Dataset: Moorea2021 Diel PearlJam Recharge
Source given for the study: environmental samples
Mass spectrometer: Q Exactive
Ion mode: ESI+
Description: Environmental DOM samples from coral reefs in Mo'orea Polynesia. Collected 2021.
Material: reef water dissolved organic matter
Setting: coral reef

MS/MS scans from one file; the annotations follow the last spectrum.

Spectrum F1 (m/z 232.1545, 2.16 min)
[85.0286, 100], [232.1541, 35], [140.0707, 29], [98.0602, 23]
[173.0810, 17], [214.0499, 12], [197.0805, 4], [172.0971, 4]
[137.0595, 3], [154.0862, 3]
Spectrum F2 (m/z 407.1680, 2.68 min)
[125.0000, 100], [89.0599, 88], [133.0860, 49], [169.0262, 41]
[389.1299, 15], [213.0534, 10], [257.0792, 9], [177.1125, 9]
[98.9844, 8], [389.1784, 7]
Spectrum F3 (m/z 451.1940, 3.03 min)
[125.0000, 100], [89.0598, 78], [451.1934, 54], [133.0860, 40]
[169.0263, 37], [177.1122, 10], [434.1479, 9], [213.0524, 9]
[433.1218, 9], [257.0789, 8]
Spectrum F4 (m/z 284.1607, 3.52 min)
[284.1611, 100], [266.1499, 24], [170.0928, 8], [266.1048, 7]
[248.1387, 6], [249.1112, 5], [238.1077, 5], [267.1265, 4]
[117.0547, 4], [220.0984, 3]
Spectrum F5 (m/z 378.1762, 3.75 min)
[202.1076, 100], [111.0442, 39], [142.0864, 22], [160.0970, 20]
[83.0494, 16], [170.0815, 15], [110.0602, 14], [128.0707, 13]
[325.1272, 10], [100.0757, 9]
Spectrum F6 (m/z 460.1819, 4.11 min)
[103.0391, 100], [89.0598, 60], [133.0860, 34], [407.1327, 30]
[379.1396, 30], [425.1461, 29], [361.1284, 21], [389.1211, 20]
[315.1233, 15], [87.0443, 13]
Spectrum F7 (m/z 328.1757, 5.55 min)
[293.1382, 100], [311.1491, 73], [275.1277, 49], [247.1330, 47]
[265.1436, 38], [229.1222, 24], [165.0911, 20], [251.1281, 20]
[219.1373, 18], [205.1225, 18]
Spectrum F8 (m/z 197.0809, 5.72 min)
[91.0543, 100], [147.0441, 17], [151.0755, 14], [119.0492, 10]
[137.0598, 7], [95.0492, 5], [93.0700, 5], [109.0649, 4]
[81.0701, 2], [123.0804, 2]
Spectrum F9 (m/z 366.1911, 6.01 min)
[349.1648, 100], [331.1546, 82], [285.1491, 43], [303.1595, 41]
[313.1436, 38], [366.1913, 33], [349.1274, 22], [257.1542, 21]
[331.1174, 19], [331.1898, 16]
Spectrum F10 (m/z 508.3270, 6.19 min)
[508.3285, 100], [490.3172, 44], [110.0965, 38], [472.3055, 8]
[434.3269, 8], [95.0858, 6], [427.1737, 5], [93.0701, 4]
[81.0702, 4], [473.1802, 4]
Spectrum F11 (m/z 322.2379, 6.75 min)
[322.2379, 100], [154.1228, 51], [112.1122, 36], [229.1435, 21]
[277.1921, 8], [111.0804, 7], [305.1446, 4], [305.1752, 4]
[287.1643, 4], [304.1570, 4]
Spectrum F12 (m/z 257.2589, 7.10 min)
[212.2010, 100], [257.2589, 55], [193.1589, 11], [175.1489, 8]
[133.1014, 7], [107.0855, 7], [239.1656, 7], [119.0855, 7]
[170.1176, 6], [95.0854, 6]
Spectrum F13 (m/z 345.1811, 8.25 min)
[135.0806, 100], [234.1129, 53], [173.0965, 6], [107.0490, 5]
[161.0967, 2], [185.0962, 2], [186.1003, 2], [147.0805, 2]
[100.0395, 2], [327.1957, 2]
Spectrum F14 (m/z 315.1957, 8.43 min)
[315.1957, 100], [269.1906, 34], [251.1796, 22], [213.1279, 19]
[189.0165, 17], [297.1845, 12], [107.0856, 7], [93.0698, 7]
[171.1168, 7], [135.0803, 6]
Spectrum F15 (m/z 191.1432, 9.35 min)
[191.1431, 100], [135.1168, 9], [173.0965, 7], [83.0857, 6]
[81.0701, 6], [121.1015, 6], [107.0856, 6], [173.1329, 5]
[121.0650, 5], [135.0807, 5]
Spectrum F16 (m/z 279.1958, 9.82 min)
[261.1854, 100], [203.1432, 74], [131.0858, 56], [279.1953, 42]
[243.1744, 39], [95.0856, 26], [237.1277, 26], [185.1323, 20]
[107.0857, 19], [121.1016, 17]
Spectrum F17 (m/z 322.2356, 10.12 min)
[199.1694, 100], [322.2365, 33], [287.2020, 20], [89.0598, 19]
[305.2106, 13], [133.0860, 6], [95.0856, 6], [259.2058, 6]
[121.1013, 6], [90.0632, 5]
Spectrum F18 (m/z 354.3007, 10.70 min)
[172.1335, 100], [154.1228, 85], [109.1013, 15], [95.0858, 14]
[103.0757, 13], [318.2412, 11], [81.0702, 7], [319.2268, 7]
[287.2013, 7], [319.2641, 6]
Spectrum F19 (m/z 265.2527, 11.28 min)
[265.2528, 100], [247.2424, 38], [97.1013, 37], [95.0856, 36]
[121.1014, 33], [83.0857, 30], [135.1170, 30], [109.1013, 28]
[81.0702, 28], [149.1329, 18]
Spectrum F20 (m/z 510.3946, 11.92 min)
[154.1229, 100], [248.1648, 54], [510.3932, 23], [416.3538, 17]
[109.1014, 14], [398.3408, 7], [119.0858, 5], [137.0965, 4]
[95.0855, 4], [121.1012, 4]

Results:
F1 (232.1545): Level 3: CAR 4:0 | C11H21NO4 | [M+H]+. Branching and the place of the chain on the backbone are not determined.
Assigned peaks: 232.1541 = precursor; 173.0810 = C8H13O4+ (loss of C3H9N); 98.0602 = C5H8NO+ (loss of C6H14O3); 85.0286 = C4H5O2+ (loss of C7H17NO2)
F2 (407.1680): C14H32O11P+; most likely C14H31O11P as [M+H]+. No structure assigned. Estimated probability 0.96.
Assigned peaks: 257.0792 = C8H18O7P+ (loss of C6H14O4); 213.0534 = C6H14O6P+ (loss of C8H18O5); 177.1125 = C8H17O4+; 169.0262 = C4H10O5P+; 133.0860 = C6H13O3+; 125.0000 = C2H6O4P+; 98.9844 = H4O4P+; 89.0599 = C4H9O2+
Candidates for C14H31O11P [M+H]+, with the chance of each: O=P(O)(O)OCCOCCOCCOCCOCCOCCOCCO (in silico) 0.20; other 0.80
F3 (451.1940): C16H36O12P+; most likely C16H35O12P as [M+H]+. No structure assigned. Likely class: Organic phosphoric acids and derivatives.
Assigned peaks: 451.1934 = precursor; 257.0789 = C8H18O7P+ (loss of C8H18O5); 213.0524 = C6H14O6P+; 177.1122 = C8H17O4+; 169.0263 = C4H10O5P+; 133.0860 = C6H13O3+; 125.0000 = C2H6O4P+; 89.0598 = C4H9O2+
Candidates for C16H35O12P [M+H]+, with the chance of each: O=P(O)(O)OCCOCCOCCOCCOCCOCCOCCOCCO (in silico) 0.10; O=P(O)(OCCOCCOCCOCCO)OCCOCCOCCOCCO (in silico) 0.06; other 0.84
F4 (284.1607): Level 4: C13H21N3O4 | [M+H]+.
Assigned peaks: 284.1611 = precursor; 266.1499 = C13H20N3O3+ (loss of H2O); 248.1387 = C13H18N3O2+ (loss of 2 H2O); 238.1077 = C12H16NO4+ (loss of CH6N2); 170.0928 = C7H12N3O2+ (loss of C6H10O2); 117.0547 = C5H9O3+ (loss of C8H13N3O)
F5 (378.1762): Best ion formula, uncertain: C16H28NO9+. Estimated probability 0.75.
Assigned peaks: 202.1076 = C9H16NO4+ (loss of C7H12O5); 170.0815 = C8H12NO3+; 160.0970 = C7H14NO3+; 142.0864 = C7H12NO2+; 128.0707 = C6H10NO2+; 111.0442 = C6H7O2+; 110.0602 = C6H8NO+; 100.0757 = C5H10NO+; 83.0494 = C5H7O+
F6 (460.1819): C20H30NO11+; most likely C20H26O11 as [M+NH4]+. No structure assigned. Estimated probability 0.90.
Assigned peaks: 379.1396 = C19H23O8+ (loss of CH7NO3); 361.1284 = C19H21O7+ (loss of CH9NO4); 315.1233 = C18H19O5+ (loss of C2H11NO6); 133.0860 = C6H13O3+; 103.0391 = C4H7O3+; 89.0598 = C4H9O2+; 87.0443 = C4H7O2+
F7 (328.1757): C16H26NO6+; most likely C16H22O6 as [M+NH4]+. No structure assigned. Estimated probability 0.96.
Assigned peaks: 311.1491 = C16H23O6+ (loss of NH3); 293.1382 = C16H21O5+ (loss of H2O + NH3); 275.1277 = C16H19O4+ (loss of 2 H2O + NH3); 265.1436 = C15H21O4+ (loss of CH5NO2); 251.1281 = C14H19O4+ (loss of C2H7NO2); 247.1330 = C15H19O3+ (loss of CH7NO3); 229.1222 = C15H17O2+ (loss of CH9NO4); 219.1373 = C14H19O2+ (loss of C2H7NO4); 205.1225 = C13H17O2+ (loss of C3H9NO4); 165.0911 = C10H13O2+ (loss of C6H13NO4)
F8 (197.0809): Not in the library, but it fragments like 4-Hydroxyphenyllactic acid (CC(O)(C(=O)O)c1ccc(O)cc1) offset by +14.0157 = +CH2. Ion C10H13O4+, neutral C10H12O4. The formula is firmer than the structure.
Assigned peaks: 151.0755 = C9H11O2+ (loss of CH2O2); 147.0441 = C9H7O2+ (loss of CH6O2); 137.0598 = C8H9O2+ (loss of C2H4O2); 119.0492 = C8H7O+ (loss of C2H6O3); 109.0649 = C7H9O+ (loss of C3H4O3); 95.0492 = C6H7O+ (loss of C4H6O3); 91.0543 = C7H7+ (loss of C3H6O4); 81.0701 = C6H9+ (loss of C4H4O4)
F9 (366.1911): C19H28NO6+; most likely C19H24O6 as [M+NH4]+. No structure assigned.
Assigned peaks: 366.1913 = precursor; 349.1648 = C19H25O6+ (loss of NH3); 331.1546 = C19H23O5+ (loss of H2O + NH3); 313.1436 = C19H21O4+ (loss of 2 H2O + NH3); 303.1595 = C18H23O4+ (loss of CH5NO2); 285.1491 = C18H21O3+ (loss of CH7NO3); 257.1542 = C17H21O2+ (loss of C2H7NO4)
F10 (508.3270): Ion formula C28H46NO7+; adduct and structure open. Estimated probability 1.00.
Assigned peaks: 508.3285 = precursor; 490.3172 = C28H44NO6+ (loss of H2O); 472.3055 = C28H42NO5+ (loss of 2 H2O); 434.3269 = C26H44NO4+ (loss of C2H2O3); 110.0965 = C7H12N+; 95.0858 = C7H11+; 93.0701 = C7H9+; 81.0702 = C6H9+
F11 (322.2379): Ion formula C19H32NO3+; adduct and structure open. Estimated probability 0.97.
Assigned peaks: 322.2379 = precursor; 154.1228 = C9H16NO+ (loss of C10H16O2); 112.1122 = C7H14N+; 111.0804 = C7H11O+
F12 (257.2589): C15H33N2O+; most likely C15H32N2O as [M+H]+. No structure assigned. Estimated probability 0.97.
Assigned peaks: 257.2589 = precursor; 212.2010 = C13H26NO+ (loss of C2H7N); 133.1014 = C10H13+ (loss of C5H20N2O); 119.0855 = C9H11+ (loss of C6H22N2O); 107.0855 = C8H11+ (loss of C7H22N2O); 95.0854 = C7H11+ (loss of C8H22N2O)
Candidates for C15H32N2O [M+H]+, with the chance of each: N-[3-(dimethylamino)propyl]decanamide, CCCCCCCCCC(=O)NCCCN(C)C 0.50; other 0.50
F13 (345.1811): Ion formula C19H25N2O4+; adduct and structure open. Estimated probability 0.97.
Assigned peaks: 234.1129 = C13H16NO3+ (loss of C6H9NO); 173.0965 = C12H13O+ (loss of C7H12N2O3); 135.0806 = C9H11O+; 107.0490 = C7H7O+
F14 (315.1957): Ion formula C20H27O3+; adduct and structure open.
Assigned peaks: 315.1957 = precursor; 297.1845 = C20H25O2+ (loss of H2O); 269.1906 = C19H25O+ (loss of CH2O2); 251.1796 = C19H23+ (loss of CH2O2 + H2O); 213.1279 = C15H17O+ (loss of C5H10O2); 171.1168 = C13H15+ (loss of C7H12O3); 135.0803 = C9H11O+ (loss of C11H16O2); 107.0856 = C8H11+; 93.0698 = C7H9+
F15 (191.1432): Ion formula C13H19O+; adduct and structure open.
Assigned peaks: 191.1431 = precursor; 173.1329 = C13H17+ (loss of H2O); 135.1168 = C10H15+ (loss of C3H4O); 135.0807 = C9H11O+ (loss of C4H8); 121.1015 = C9H13+ (loss of C4H6O); 121.0650 = C8H9O+ (loss of C5H10); 107.0856 = C8H11+ (loss of C5H8O); 83.0857 = C6H11+ (loss of C7H8O); 81.0701 = C6H9+ (loss of C7H10O)
F16 (279.1958): Level 3: related to the [M+H-H2O]+ ion of 5-hydroxyculmorin, CC1(C)C(O)CCC2(C)C3C(O)CC2(C)C(O)C31, with +C2H2O (+42.0106 Da). That gives C17H27O3+. The scaffold is a hypothesis.
Assigned peaks: 279.1953 = precursor; 261.1854 = C17H25O2+ (loss of H2O); 243.1744 = C17H23O+ (loss of 2 H2O); 203.1432 = C14H19O+ (loss of C3H8O2); 131.0858 = C10H11+ (loss of C7H16O3); 121.1016 = C9H13+ (loss of C8H14O3); 107.0857 = C8H11+ (loss of C9H16O3); 95.0856 = C7H11+ (loss of C10H16O3)
F17 (322.2356): Ion formula C17H33NNaO3+; adduct and structure open. This ion alone may not settle the call.
Assigned peaks: 322.2365 = precursor; 199.1694 = C12H23O2+ (loss of C5H10NNaO); 121.1013 = C9H13+; 95.0856 = C7H11+
F18 (354.3007): C21H40NO3+; most likely C21H39NO3 as [M+H]+. No structure assigned.
Assigned peaks: 319.2641 = C21H35O2+ (loss of H2O + NH3); 172.1335 = C9H18NO2+ (loss of C12H22O); 154.1228 = C9H16NO+; 109.1013 = C8H13+; 103.0757 = C5H11O2+; 95.0858 = C7H11+; 81.0702 = C6H9+
Candidates for C21H39NO3 [M+H]+, with the chance of each: 2-[1-[(dodecanoylamino)methyl]cyclohexyl]acetic acid, CCCCCCCCCCCC(=O)NCC1(CC(=O)O)CCCCC1 0.50; other 0.50
F19 (265.2527): Ion formula C18H33O+; adduct and structure open.
Assigned peaks: 265.2528 = precursor; 247.2424 = C18H31+ (loss of H2O); 149.1329 = C11H17+ (loss of C7H16O); 135.1170 = C10H15+ (loss of C8H18O); 121.1014 = C9H13+ (loss of C9H20O); 109.1013 = C8H13+ (loss of C10H20O); 97.1013 = C7H13+ (loss of C11H20O); 95.0856 = C7H11+ (loss of C11H22O); 83.0857 = C6H11+ (loss of C12H22O); 81.0702 = C6H9+ (loss of C12H24O)
F20 (510.3946): Ion formula C33H52NO3+; adduct and structure open. Estimated probability 0.91.
Assigned peaks: 510.3932 = precursor; 416.3538 = C27H46NO2+ (loss of C6H6O); 248.1648 = C15H22NO2+; 154.1229 = C9H16NO+; 137.0965 = C9H13O+; 121.1012 = C9H13+; 119.0858 = C9H11+; 109.1014 = C8H13+; 95.0855 = C7H11+
